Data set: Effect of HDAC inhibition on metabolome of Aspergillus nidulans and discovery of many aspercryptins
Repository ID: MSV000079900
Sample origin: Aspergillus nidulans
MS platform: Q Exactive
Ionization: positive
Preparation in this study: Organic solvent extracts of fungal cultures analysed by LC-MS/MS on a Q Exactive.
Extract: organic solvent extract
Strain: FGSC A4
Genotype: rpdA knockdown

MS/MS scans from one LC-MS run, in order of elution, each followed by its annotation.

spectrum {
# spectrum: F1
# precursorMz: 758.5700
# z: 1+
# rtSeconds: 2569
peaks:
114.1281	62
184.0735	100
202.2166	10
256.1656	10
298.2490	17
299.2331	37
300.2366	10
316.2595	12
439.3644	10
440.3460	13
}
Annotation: PC 34:2, C42H80NO8P, [M+H]+; phosphatidylcholine by its class-specific fragments.
Peaks: 114.1281 C7H16N+ | 184.0735 C5H15NO4P+ | 202.2166 C12H28NO+

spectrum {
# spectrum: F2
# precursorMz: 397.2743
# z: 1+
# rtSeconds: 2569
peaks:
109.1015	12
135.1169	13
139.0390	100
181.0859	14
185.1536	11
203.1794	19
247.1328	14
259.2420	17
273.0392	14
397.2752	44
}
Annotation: Composition C26H37O3+; not identified further. Estimated probability 1.00.
Peaks: 109.1015 C8H13+ | 135.1169 C10H15+ | 139.0390 C7H7O3+ | 181.0859 C10H13O3+ | 185.1536 C11H21O2+ | 203.1794 C15H23+ | 247.1328 C15H19O3+ | 259.2420 C19H31+ | 397.2752 C26H37O3+ (precursor)

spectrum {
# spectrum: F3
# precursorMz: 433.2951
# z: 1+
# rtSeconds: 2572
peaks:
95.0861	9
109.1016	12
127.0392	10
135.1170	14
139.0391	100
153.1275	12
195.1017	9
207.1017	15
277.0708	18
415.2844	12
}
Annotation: Composition C26H41O5+; not identified further. Likely class: Prenol lipids. Estimated probability 1.00.
Peaks: 95.0861 C7H11+ | 109.1016 C8H13+ | 127.0392 C6H7O3+ | 135.1170 C10H15+ | 139.0391 C7H7O3+ | 153.1275 C10H17O+ | 195.1017 C11H15O3+ | 207.1017 C12H15O3+ | 415.2844 C26H39O4+

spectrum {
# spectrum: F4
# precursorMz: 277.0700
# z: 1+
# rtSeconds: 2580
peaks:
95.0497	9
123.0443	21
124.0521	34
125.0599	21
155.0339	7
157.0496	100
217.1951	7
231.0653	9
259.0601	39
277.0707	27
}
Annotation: The ion is best explained as C14H13O6+.
Peaks: 95.0497 C6H7O+ | 123.0443 C7H7O2+ | 124.0521 C7H8O2+• | 125.0599 C7H9O2+ | 155.0339 C7H7O4+ | 157.0496 C7H9O4+ | 231.0653 C13H11O4+ | 259.0601 C14H11O5+ | 277.0707 C14H13O6+ (precursor)

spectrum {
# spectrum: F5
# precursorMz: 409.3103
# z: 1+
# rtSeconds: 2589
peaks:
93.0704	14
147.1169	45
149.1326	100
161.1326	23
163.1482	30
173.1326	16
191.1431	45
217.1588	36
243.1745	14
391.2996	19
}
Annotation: Composition C28H41O2+; not identified further. Estimated probability 0.99.
Peaks: 93.0704 C7H9+ | 147.1169 C11H15+ | 149.1326 C11H17+ | 161.1326 C12H17+ | 163.1482 C12H19+ | 173.1326 C13H17+ | 191.1431 C13H19O+ | 217.1588 C15H21O+ | 243.1745 C17H23O+ | 391.2996 C28H39O+

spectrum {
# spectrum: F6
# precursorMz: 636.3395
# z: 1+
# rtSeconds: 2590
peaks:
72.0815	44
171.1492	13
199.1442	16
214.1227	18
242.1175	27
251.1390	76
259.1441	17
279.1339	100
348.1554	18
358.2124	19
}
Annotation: Ion C34H46N5O7+, likely [M+H]+ of C34H45N5O7; structure open. Estimated probability 0.95.
Peaks: 72.0815 C4H10N+ | 171.1492 C9H19N2O+ | 199.1442 C10H19N2O2+ | 214.1227 C14H16NO+ | 242.1175 C15H16NO2+ | 251.1390 C13H19N2O3+ | 259.1441 C15H19N2O2+ | 348.1554 C17H22N3O5+

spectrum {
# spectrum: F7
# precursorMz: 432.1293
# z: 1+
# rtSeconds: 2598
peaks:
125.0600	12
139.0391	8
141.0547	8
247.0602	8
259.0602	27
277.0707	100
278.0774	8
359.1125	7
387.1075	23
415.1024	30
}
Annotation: Ion C21H22NO9+, likely [M+NH4]+ of C21H18O9; structure open. Estimated probability 0.98.
Peaks: 125.0600 C7H9O2+ | 139.0391 C7H7O3+ | 141.0547 C7H9O3+ | 247.0602 C13H11O5+ | 259.0602 C14H11O5+ | 277.0707 C14H13O6+ | 359.1125 C19H19O7+ | 387.1075 C20H19O8+ | 415.1024 C21H19O9+

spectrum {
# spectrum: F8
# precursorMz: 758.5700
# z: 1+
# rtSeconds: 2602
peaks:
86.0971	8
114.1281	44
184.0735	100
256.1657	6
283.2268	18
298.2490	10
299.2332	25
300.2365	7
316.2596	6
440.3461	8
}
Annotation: Fragments are those of a phosphatidylcholine. Mass fits PC 34:2, C42H80NO8P, as [M+H]+.
Peaks: 86.0971 C5H12N+ | 114.1281 C7H16N+ | 184.0735 C5H15NO4P+ | 283.2268 C17H31O3+

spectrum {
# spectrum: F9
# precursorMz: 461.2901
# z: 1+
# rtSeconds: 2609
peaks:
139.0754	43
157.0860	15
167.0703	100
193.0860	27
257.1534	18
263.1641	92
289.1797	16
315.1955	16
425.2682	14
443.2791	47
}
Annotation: Composition C27H41O6+; not identified further. Estimated probability 0.99.
Peaks: 139.0754 C8H11O2+ | 157.0860 C8H13O3+ | 167.0703 C9H11O3+ | 193.0860 C11H13O3+ | 263.1641 C16H23O3+ | 315.1955 C20H27O3+ | 443.2791 C27H39O5+

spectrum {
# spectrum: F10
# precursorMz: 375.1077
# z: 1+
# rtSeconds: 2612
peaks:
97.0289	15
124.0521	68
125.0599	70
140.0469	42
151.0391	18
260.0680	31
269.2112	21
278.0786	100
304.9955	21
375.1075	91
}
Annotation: Ion C19H19O8+, likely [M+H]+ of C19H18O8; structure open. Estimated probability 0.97.
Peaks: 97.0289 C5H5O2+ | 124.0521 C7H8O2+• | 125.0599 C7H9O2+ | 140.0469 C7H8O3+• | 151.0391 C8H7O3+ | 260.0680 C14H12O5+• | 278.0786 C14H14O6+• | 375.1075 C19H19O8+ (precursor)

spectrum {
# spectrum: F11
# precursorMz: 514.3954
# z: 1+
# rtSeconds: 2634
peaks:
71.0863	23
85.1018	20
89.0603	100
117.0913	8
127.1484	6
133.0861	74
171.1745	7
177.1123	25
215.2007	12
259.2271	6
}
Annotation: Ion C25H56NO9+, likely [M+NH4]+ of C25H52O9; structure open. Estimated probability 0.94.
Peaks: 71.0863 C5H11+ | 85.1018 C6H13+ | 89.0603 C4H9O2+ | 117.0913 C6H13O2+ | 127.1484 C9H19+ | 133.0861 C6H13O3+ | 171.1745 C11H23O+ | 177.1123 C8H17O4+ | 215.2007 C13H27O2+ | 259.2271 C15H31O3+
Ranked candidates for C25H52O9 [M+NH4]+: 46% CCCCCCCCCOCCOCCOCCOCCOCCOCCOCCOCCO | 3% CC(C)CCCCCCOCCOCCOCCOCCOCCOCCOCCOCCO (in silico) | 51% not listed

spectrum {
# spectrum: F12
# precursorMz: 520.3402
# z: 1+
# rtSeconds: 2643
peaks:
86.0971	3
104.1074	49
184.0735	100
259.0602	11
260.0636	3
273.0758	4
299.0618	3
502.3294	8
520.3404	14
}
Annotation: LPC 18:2, C26H50NO7P, [M+H]+; lysophosphatidylcholine by its class-specific fragments. Double-bond position and branching are not determined.
Peaks: 104.1074 C5H14NO+ | 184.0735 C5H15NO4P+ | 502.3294 C26H49NO6P+ | 520.3404 C26H51NO7P+ (precursor)

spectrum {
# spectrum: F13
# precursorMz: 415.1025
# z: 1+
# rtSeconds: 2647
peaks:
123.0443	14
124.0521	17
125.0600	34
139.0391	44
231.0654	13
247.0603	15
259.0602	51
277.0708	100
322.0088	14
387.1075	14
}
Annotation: Composition C21H19O9+; not identified further. Estimated probability 0.99.
Peaks: 123.0443 C7H7O2+ | 124.0521 C7H8O2+• | 125.0600 C7H9O2+ | 139.0391 C7H7O3+ | 231.0654 C13H11O4+ | 247.0603 C13H11O5+ | 259.0602 C14H11O5+ | 277.0708 C14H13O6+ | 387.1075 C20H19O8+

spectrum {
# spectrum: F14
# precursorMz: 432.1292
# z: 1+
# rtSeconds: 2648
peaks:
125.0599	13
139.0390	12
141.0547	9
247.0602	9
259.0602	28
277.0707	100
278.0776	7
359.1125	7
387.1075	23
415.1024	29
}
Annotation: Ion C21H22NO9+, likely [M+NH4]+ of C21H18O9; structure open. Estimated probability 0.98.
Peaks: 125.0599 C7H9O2+ | 139.0390 C7H7O3+ | 141.0547 C7H9O3+ | 247.0602 C13H11O5+ | 259.0602 C14H11O5+ | 277.0707 C14H13O6+ | 359.1125 C19H19O7+ | 387.1075 C20H19O8+ | 415.1024 C21H19O9+

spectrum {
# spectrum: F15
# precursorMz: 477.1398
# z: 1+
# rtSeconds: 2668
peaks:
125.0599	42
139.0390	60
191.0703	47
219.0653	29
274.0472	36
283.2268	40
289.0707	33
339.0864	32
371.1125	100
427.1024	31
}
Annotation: Composition C23H25O11+; not identified further. Estimated probability 0.91.
Peaks: 125.0599 C7H9O2+ | 139.0390 C7H7O3+ | 191.0703 C11H11O3+ | 219.0653 C12H11O4+ | 274.0472 C14H10O6+• | 289.0707 C15H13O6+ | 339.0864 C19H15O6+ | 371.1125 C20H19O7+ | 427.1024 C22H19O9+

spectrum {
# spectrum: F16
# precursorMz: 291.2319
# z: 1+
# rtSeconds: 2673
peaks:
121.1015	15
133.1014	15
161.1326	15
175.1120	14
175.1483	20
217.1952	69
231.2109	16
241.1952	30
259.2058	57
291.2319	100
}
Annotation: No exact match. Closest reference: FA 20:4 methyl ester ([M+H]+ 319.2632), shifted by -28.0313 (-C2H4). So [M+H]+ of C19H30O2. Reads as C2H4 fewer (chain two carbons shorter). Treat the relationship as a lead only.
Peaks: 121.1015 C9H13+ | 133.1014 C10H13+ | 161.1326 C12H17+ | 175.1120 C12H15O+ | 175.1483 C13H19+ | 217.1952 C16H25+ | 231.2109 C17H27+ | 241.1952 C18H25+ | 259.2058 C18H27O+ | 291.2319 C19H31O2+ (precursor)

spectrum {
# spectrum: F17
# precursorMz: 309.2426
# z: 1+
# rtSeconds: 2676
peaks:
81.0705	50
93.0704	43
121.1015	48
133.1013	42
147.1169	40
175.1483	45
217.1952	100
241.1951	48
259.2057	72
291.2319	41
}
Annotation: Composition C19H33O3+; not identified further. Estimated probability 1.00.
Peaks: 81.0705 C6H9+ | 93.0704 C7H9+ | 121.1015 C9H13+ | 133.1013 C10H13+ | 147.1169 C11H15+ | 175.1483 C13H19+ | 217.1952 C16H25+ | 241.1951 C18H25+ | 259.2057 C18H27O+ | 291.2319 C19H31O2+

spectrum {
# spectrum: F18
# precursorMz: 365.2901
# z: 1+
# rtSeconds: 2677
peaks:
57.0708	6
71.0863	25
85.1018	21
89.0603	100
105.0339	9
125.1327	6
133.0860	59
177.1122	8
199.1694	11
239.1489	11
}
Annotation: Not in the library, but it fragments like Laureth-5 (CCCCCCCCCCCCOCCOCCOCCOCCOCCO) offset by -42.0470 = -C3H6. Likely C19H40O6, observed as [M+H]+. Probably C3H6 fewer (shorter chain); the site is not known. The scaffold is a hypothesis.
Peaks: 57.0708 C4H9+ | 71.0863 C5H11+ | 85.1018 C6H13+ | 89.0603 C4H9O2+ | 133.0860 C6H13O3+ | 177.1122 C8H17O4+ | 239.1489 C10H23O6+

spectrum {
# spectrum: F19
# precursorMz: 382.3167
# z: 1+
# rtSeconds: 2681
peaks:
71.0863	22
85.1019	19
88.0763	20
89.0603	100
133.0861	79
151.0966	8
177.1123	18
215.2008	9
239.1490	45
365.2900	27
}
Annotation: Composition C19H44NO6+; not identified further. Likely class: Organooxygen compounds. Estimated probability 1.00.
Peaks: 71.0863 C5H11+ | 85.1019 C6H13+ | 89.0603 C4H9O2+ | 133.0861 C6H13O3+ | 151.0966 C6H15O4+ | 177.1123 C8H17O4+ | 239.1490 C10H23O6+ | 365.2900 C19H41O6+

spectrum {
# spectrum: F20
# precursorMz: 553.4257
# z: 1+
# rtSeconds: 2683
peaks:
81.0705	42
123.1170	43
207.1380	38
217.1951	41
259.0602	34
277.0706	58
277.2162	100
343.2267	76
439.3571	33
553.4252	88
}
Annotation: Composition C36H57O4+; not identified further. Estimated probability 0.97.
Peaks: 81.0705 C6H9+ | 123.1170 C9H15+ | 207.1380 C13H19O2+ | 217.1951 C16H25+ | 277.2162 C18H29O2+ | 343.2267 C22H31O3+ | 439.3571 C30H47O2+ | 553.4252 C36H57O4+ (precursor)
